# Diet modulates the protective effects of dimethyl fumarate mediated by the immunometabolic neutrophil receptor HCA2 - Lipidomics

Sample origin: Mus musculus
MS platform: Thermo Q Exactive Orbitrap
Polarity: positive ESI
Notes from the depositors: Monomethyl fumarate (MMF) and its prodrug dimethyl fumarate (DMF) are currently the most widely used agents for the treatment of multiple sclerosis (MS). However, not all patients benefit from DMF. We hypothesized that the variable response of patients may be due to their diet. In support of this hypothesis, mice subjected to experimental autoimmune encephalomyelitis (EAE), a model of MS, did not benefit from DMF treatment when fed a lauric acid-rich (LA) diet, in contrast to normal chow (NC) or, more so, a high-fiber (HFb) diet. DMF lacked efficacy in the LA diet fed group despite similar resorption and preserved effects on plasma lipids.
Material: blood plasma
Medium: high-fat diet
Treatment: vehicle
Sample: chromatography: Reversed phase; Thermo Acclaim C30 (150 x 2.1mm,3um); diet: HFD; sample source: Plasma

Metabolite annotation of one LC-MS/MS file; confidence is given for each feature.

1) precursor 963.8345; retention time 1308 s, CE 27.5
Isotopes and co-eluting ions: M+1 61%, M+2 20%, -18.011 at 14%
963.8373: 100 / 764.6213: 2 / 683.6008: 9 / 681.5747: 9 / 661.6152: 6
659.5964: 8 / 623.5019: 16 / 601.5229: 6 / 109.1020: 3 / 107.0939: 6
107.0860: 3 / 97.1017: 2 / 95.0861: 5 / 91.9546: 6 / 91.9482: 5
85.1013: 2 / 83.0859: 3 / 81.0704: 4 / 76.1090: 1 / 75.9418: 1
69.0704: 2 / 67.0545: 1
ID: Fragments: 623.5019 C39H68NaO4+, 109.1020 C8H13+, 107.0860 C8H11+, 95.0861 C7H11+, 83.0859 C6H11+, 81.0704 C6H9+. C61H112NaO6+; most likely C61H112O6 as [M+Na]+. No structure assigned. Likely class: Glycerolipids.

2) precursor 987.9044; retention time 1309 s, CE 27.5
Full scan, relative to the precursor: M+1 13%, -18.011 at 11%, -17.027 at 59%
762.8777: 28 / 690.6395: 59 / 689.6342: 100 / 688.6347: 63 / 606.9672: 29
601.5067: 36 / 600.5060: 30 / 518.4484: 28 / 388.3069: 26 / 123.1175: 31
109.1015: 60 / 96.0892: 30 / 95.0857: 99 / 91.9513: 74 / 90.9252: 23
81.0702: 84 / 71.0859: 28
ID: Ion formula C62H119N2O6+; adduct and structure open. This ion alone may not settle the call.

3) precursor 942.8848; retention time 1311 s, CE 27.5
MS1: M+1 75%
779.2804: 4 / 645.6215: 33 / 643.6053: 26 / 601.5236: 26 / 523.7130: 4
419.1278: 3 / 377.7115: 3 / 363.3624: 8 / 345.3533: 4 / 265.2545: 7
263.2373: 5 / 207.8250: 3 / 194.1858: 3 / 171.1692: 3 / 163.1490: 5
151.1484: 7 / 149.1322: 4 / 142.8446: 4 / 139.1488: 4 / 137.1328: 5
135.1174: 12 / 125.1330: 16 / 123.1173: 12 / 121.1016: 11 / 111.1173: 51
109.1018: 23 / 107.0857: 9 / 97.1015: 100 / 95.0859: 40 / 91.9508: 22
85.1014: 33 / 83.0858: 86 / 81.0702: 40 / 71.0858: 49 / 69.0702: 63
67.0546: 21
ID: Ion formula C61H116NO5+; adduct and structure open. This ion alone may not settle the call.
